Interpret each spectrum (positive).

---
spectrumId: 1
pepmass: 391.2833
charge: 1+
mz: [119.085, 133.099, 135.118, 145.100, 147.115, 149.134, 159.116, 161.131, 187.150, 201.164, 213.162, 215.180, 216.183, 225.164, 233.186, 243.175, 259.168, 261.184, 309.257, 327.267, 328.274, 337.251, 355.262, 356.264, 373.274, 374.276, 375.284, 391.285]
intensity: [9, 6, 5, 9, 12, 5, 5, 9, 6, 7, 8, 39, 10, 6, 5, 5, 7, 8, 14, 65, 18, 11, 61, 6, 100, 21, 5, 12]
assignment: ["C9H11+", null, null, "C11H13+", null, null, "C12H15+", "C12H17+", null, null, "C16H21+", null, null, null, null, null, "C17H23O2+", "C17H25O2+", "C23H33+ (loss of CH6O4)", "C23H35O+ (loss of CH2O2 + H2O)", "C23H36O+•", "C24H33O+ (loss of 3 H2O)", "C24H35O2+ (loss of 2 H2O)", null, "C24H37O3+ (loss of H2O)", null, null, "precursor"]
-> Formula C24H38O4, ion [M+H]+. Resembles 12-Ketolithocholic acid (CC(CCC(=O)O)C1CCC2C3CCC4CC(O)CCC4(C)C3CC(=O)C12C) but not peak for peak; possibly an isomer. Class: Steroids and steroid derivatives. Observed at 4.7 min.

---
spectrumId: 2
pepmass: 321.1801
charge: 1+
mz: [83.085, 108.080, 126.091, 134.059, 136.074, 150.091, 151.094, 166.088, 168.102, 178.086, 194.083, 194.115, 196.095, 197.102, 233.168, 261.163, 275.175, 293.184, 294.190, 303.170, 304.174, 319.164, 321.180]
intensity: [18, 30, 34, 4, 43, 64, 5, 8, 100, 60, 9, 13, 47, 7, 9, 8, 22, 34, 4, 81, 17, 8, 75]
assignment: ["C6H11+", "C7H10N+", "C7H12NO+", "C8H8NO+", null, "C9H12NO+", null, null, "C9H14NO2+", "C10H12NO2+", null, "C11H16NO2+", "C10H14NO3+", null, null, null, "C16H23N2O2+ (loss of CH2O2)", "C16H25N2O3+ (loss of CO)", null, "C17H23N2O3+ (loss of H2O)", null, null, "precursor"]
-> Ion formula C17H25N2O4+; adduct and structure open. Estimated probability 1.00. Observed at 3.5 min.

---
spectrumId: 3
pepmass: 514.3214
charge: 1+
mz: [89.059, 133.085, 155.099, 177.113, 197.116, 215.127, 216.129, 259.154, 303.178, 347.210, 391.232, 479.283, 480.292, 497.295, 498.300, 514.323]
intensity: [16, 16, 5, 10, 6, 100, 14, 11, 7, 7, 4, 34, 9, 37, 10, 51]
assignment: ["C4H9O2+", "C6H13O3+", null, null, "C11H17O3+", "C11H19O4+", null, "C13H23O5+", null, null, null, "C23H43O10+ (loss of H2O + NH3)", null, "C23H45O11+ (loss of NH3)", null, "precursor"]
-> Likely formula C23H44O11 ([M+NH4]+, ion C23H48NO11+). Estimated probability 0.93. Observed at 3.8 min.
Chance of each structure for C23H44O11 [M+NH4]+: 20% O=C(O)CCCCCCCC(=O)OCCOCCOCCOCCOCCOCCOCCO (in silico); 80% not listed

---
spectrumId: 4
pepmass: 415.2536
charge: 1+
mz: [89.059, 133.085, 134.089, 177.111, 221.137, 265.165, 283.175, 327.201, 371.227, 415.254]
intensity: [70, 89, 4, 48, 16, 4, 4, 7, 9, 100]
assignment: ["C4H9O2+", "C6H13O3+", null, "C8H17O4+", "C10H21O5+", null, "C12H27O7+", "C14H31O8+ (loss of C4H8O2)", "C16H35O9+ (loss of C2H4O)", "precursor"]
-> [M+H]+, C18H38O10, OCCOCCOCCOCCOCCOCCOCCOCCOCCO, Nonaethylene glycol [level 2]. (Organic oxygen compounds > Organooxygen compounds). Observed at 2.6 min.

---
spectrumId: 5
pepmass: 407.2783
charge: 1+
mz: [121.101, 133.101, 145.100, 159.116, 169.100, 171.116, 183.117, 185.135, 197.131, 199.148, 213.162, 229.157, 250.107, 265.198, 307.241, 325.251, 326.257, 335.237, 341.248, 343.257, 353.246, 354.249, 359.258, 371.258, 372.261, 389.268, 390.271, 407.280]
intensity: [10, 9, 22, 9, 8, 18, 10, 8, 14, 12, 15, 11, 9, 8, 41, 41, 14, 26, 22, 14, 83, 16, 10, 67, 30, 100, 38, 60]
assignment: ["C9H13+", "C10H13+", "C11H13+", "C12H15+", null, "C13H15+", null, null, "C15H17+", "C15H19+", "C16H21+", "C16H21O+", null, null, "C23H31+", "C23H33O+ (loss of CH6O4)", null, "C24H31O+ (loss of H8O4)", null, null, "C24H33O2+ (loss of 3 H2O)", null, null, "C24H35O3+ (loss of 2 H2O)", null, "C24H37O4+ (loss of H2O)", null, "precursor"]
-> Tentative: 3-alpha-7-beta-12-keto (C24H38O5, [M+H]+), CC(CCC(=O)O)C1CCC2C3C(O)CC4CC(O)CCC4(C)C3CC(=O)C12C, or a close isomer. Compound class: Steroids and steroid derivatives. Observed at 3.8 min.

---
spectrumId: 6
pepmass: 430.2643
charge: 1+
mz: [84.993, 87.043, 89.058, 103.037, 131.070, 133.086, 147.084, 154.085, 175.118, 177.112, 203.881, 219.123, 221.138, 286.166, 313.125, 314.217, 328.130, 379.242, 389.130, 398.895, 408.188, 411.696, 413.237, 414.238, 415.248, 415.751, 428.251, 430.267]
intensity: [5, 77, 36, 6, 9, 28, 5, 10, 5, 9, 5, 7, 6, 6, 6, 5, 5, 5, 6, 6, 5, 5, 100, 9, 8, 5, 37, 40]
assignment: ["C3HO3+", "C4H7O2+", null, null, "C6H11O3+", "C6H13O3+", null, "C8H12NO2+", null, "C8H17O4+", null, "C10H19O5+", "C10H21O5+", null, null, null, null, null, null, null, null, null, "C18H37O10+ (loss of NH3)", null, null, null, null, "precursor"]
-> Likely formula C18H36O10 ([M+NH4]+, ion C18H40NO10+). Estimated probability 0.95. Observed at 2.9 min.
Chance of each structure for C18H36O10 [M+NH4]+: 20% CC(=O)OCCOCCOCCOCCOCCOCCOCCOCCO (in silico); 80% not listed

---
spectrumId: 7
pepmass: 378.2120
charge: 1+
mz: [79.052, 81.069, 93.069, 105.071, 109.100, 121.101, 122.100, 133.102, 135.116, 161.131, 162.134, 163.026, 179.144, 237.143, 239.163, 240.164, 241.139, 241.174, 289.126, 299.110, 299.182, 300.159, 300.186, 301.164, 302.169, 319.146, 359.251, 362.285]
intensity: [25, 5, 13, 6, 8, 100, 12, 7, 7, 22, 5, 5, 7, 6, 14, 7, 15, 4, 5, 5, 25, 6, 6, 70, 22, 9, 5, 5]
assignment: [null, "C6H9+", "C7H9+", null, "C8H13+", "C9H13+", null, null, "C10H15+", "C12H17+", null, null, null, null, "C14H23O3+", null, null, null, "C13H21O7+ (loss of C4H11NO)", null, "C16H27O5+ (loss of CH5NO3)", null, null, "C15H25O6+ (loss of C2H7NO2)", null, null, null, null]
-> Likely formula C17H28O8 ([M+NH4]+, ion C17H32NO8+). Class: Carboxylic acids and derivatives. Estimated probability 0.95. Observed at 4.6 min.
Chance of each structure for C17H28O8 [M+NH4]+: 14% [5-acetyloxy-3,3-bis(2-acetyloxyethyl)pentyl] acetate, CC(=O)OCCC(CCOC(C)=O)(CCOC(C)=O)CCOC(C)=O; 11% 4,6,8-triacetyloxynonan-2-yl acetate, CC(=O)OC(C)CC(CC(CC(C)OC(C)=O)OC(C)=O)OC(C)=O; 6% [(2R,3R,4R,5S)-3,4,5-triacetyloxynonan-2-yl] acetate, CCCCC(OC(C)=O)C(OC(C)=O)C(OC(C)=O)C(C)OC(C)=O; 3% CC(=O)OCC(CCCCCC(COC(C)=O)OC(C)=O)OC(C)=O (in silico); 66% not listed

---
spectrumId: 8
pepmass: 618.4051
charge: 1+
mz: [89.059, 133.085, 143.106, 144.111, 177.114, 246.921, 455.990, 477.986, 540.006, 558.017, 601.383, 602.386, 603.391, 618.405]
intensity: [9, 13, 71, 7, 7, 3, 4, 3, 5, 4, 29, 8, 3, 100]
assignment: ["C4H9O2+", "C6H13O3+", "C8H15O2+", null, null, null, null, null, null, null, null, null, null, "precursor"]
-> Likely formula C28H56O13 ([M+NH4]+, ion C28H60NO13+). Estimated probability 0.94. Observed at 4.4 min.
Chance of each structure for C28H56O13 [M+NH4]+: 50% CCCCCC(=O)OCCOCCOCCOCCOCCOCCOCCOCCOCCOCCOCCO; 10% CCC(C)(C)C(=O)OCCOCCOCCOCCOCCOCCOCCOCCOCCOCCOCCO; 40% not listed

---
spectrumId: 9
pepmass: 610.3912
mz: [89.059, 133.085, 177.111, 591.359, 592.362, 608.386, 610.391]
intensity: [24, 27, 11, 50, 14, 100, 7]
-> Not annotated. Observed at 2.9 min.

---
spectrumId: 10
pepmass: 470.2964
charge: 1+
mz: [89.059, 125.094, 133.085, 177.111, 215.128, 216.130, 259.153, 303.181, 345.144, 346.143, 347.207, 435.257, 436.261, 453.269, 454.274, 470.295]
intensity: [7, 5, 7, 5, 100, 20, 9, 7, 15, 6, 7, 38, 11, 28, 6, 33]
assignment: ["C4H9O2+", null, "C6H13O3+", "C8H17O4+", "C11H19O4+", null, null, null, null, null, null, "C21H39O9+ (loss of H2O + NH3)", null, "C21H41O10+ (loss of NH3)", null, "precursor"]
-> Likely formula C21H40O10 ([M+NH4]+, ion C21H44NO10+). Estimated probability 0.94. Observed at 3.7 min.
Chance of each structure for C21H40O10 [M+NH4]+: 17% O=C(O)CCCCCCCC(=O)OCCOCCOCCOCCOCCOCCO (in silico); 83% not listed

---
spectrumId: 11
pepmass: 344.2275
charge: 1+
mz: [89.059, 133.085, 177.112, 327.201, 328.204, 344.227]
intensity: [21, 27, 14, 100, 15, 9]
assignment: ["C4H9O2+", "C6H13O3+", "C8H17O4+", "C14H31O8+ (loss of NH3)", null, "precursor"]
-> [M+NH4]+ of C14H30O8: heptaethylene glycol, OCCOCCOCCOCCOCCOCCOCCO. Class: Organooxygen compounds. Estimated probability 0.97. Observed at 2.3 min.
Chance of each structure for C14H30O8 [M+NH4]+: 97% heptaethylene glycol, OCCOCCOCCOCCOCCOCCOCCO; 3% not listed

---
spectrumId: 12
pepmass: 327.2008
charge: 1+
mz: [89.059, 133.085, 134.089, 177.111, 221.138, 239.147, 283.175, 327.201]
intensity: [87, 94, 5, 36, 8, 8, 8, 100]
assignment: ["C4H9O2+", "C6H13O3+", null, "C8H17O4+", "C10H21O5+", "C10H23O6+ (loss of C4H8O2)", "C12H27O7+ (loss of C2H4O)", "precursor"]
-> Ion formula C14H31O8+; adduct and structure open. Class: Organooxygen compounds. Estimated probability 1.00. Observed at 2.3 min.

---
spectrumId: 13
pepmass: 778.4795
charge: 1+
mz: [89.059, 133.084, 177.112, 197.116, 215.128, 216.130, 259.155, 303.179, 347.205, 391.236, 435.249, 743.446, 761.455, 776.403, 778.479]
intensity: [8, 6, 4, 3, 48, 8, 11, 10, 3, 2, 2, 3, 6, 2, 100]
assignment: ["C4H9O2+", null, "C8H17O4+", "C11H17O3+", "C11H19O4+", null, "C16H21NO2+•", "C15H27O6+", "C17H31O7+", null, null, null, null, null, "precursor"]
-> Ion formula C35H72NO17+; adduct and structure open. Estimated probability 0.99. Observed at 4.0 min.

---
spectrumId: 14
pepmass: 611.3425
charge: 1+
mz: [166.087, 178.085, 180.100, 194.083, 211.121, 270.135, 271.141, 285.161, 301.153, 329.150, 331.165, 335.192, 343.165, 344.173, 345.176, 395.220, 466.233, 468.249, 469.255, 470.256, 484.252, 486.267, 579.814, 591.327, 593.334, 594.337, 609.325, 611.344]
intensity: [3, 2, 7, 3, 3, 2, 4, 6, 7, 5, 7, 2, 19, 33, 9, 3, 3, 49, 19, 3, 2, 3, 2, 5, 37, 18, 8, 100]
assignment: [null, "C10H12NO2+", "C10H14NO2+", null, null, null, "C16H19N2O2+", "C22H21+", "C17H21N2O3+", null, "C18H23N2O4+", "C13H27N4O6+", "C19H23N2O4+", "C22H22N3O+", null, "C25H31O4+", null, null, null, null, null, null, null, null, "C33H45N4O6+ (loss of H2O)", "C33H46N4O6+•", null, "precursor"]
-> Likely formula C33H46N4O7 ([M+H]+, ion C33H47N4O7+). Class: Tetrapyrroles and derivatives. Estimated probability 0.95. Observed at 3.6 min.
Chance of each structure for C33H46N4O7 [M+H]+: 6% CCC1C(C=C2NC(Cc3[nH]c(CC4NC(=O)C(C(C)O)=C4C)c(C)c3CCC(=O)O)=C(CCC(=O)O)C2C)NC(=O)C1C; 6% CC=C1C(O)NC(Cc2[nH]c(C=c3[nH]c(=C(O)C4NC(=O)C(C)C4CC)c(C)c3CCC(=O)O)c(CCC(=O)O)c2C)C1C; 88% not listed

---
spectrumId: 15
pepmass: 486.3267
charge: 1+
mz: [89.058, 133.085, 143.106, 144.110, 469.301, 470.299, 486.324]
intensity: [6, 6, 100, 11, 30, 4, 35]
assignment: [null, "C6H13O3+", "C8H15O2+", null, "C22H45O10+ (loss of NH3)", null, "precursor"]
-> Likely formula C22H44O10 ([M+NH4]+, ion C22H48NO10+). Estimated probability 0.99. Observed at 4.3 min.
Chance of each structure for C22H44O10 [M+NH4]+: 45% CCCCCC(=O)OCCOCCOCCOCCOCCOCCOCCOCCO; 55% not listed

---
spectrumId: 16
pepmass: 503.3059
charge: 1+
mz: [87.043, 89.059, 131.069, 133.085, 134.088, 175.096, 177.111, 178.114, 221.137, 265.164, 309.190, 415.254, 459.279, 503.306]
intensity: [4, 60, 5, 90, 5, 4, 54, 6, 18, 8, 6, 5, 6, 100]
assignment: ["C4H7O2+", "C4H9O2+", "C6H11O3+", "C6H13O3+", null, "C8H15O4+", "C8H17O4+", null, "C10H21O5+", "C12H25O6+", null, null, null, "precursor"]
-> undecaethylene glycol, C22H46O12, [M+H]+, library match (level 2). SMILES OCCOCCOCCOCCOCCOCCOCCOCCOCCOCCOCCO Regioisomers cannot be ruled out by MS2. Belongs to Organic oxygen compounds > Organooxygen compounds. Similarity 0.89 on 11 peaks. Observed at 2.8 min.

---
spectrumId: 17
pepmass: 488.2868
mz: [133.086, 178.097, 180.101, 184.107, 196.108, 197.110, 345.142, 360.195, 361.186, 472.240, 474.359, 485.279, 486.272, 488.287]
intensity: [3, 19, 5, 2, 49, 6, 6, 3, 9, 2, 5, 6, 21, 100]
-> No confident match or formula. Observed at 3.5 min.

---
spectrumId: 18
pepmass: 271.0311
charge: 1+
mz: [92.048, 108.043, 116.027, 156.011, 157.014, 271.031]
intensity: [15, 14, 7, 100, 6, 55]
assignment: ["C6H6N+", "C6H6NO+", "C3H6N3S+", "C6H6NO2S+", null, "precursor"]
-> [M+H]+, C9H10N4O2S2, Cc1nnc(NS(=O)(=O)c2ccc(N)cc2)s1, sulfamethizole [level 2] No standard was run, so an isomer is possible. Belongs to Benzenoids / Benzene and substituted derivatives. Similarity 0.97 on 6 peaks. Observed at 2.5 min.

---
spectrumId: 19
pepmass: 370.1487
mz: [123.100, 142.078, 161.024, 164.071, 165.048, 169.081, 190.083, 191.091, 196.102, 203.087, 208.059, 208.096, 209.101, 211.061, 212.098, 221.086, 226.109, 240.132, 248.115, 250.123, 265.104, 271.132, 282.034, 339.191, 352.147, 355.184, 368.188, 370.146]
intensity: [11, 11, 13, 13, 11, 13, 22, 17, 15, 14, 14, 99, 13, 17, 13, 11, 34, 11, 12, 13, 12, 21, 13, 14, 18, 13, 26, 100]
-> Unknown. Observed at 2.0 min.

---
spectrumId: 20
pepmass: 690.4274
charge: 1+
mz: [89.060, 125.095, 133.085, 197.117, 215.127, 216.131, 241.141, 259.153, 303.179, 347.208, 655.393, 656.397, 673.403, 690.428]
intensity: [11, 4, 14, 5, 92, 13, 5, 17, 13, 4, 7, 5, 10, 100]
assignment: ["C4H9O2+", "C8H13O+", "C6H13O3+", "C11H17O3+", "C11H19O4+", null, "C13H21O4+", "C13H23O5+", "C15H27O6+", null, null, null, null, "precursor"]
-> Likely formula C31H60O15 ([M+NH4]+, ion C31H64NO15+). Estimated probability 0.94. Observed at 3.9 min.
Chance of each structure for C31H60O15 [M+NH4]+: 19% O=C(O)CCCCCCCC(=O)OCCOCCOCCOCCOCCOCCOCCOCCOCCOCCOCCO (in silico); 81% not listed

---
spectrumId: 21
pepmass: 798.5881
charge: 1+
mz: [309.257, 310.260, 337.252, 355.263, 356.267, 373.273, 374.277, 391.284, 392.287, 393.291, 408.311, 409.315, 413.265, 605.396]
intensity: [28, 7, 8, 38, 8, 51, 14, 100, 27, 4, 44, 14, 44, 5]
assignment: ["C23H33+", null, "C24H33O+", "C24H35O2+", null, "C24H37O3+", null, "C24H39O4+", null, null, "C24H42NO4+", null, "C26H37O4+", null]
-> Ion formula C48H80NO8+; adduct and structure open. This ion alone may not settle the call. Estimated probability 0.93. Observed at 5.0 min.

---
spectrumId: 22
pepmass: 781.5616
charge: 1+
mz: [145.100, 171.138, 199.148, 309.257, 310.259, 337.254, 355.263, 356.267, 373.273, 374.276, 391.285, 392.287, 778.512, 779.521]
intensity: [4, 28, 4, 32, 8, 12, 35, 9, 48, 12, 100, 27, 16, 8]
assignment: ["C11H13+", "C10H19O2+", "C15H19+", "C23H33+", null, null, "C24H35O2+", null, "C24H37O3+", null, "C24H39O4+", null, null, null]
-> Ion formula C48H77O8+; adduct and structure open. Class: Steroids and steroid derivatives. Estimated probability 1.00. Observed at 5.1 min.

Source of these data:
Organism or sample type: Homo sapiens
MS platform: maXis
Study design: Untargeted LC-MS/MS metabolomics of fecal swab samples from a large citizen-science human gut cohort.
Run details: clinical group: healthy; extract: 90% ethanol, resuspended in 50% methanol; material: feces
Dataset: AmericanGut3K dataset
Tags: Fecal
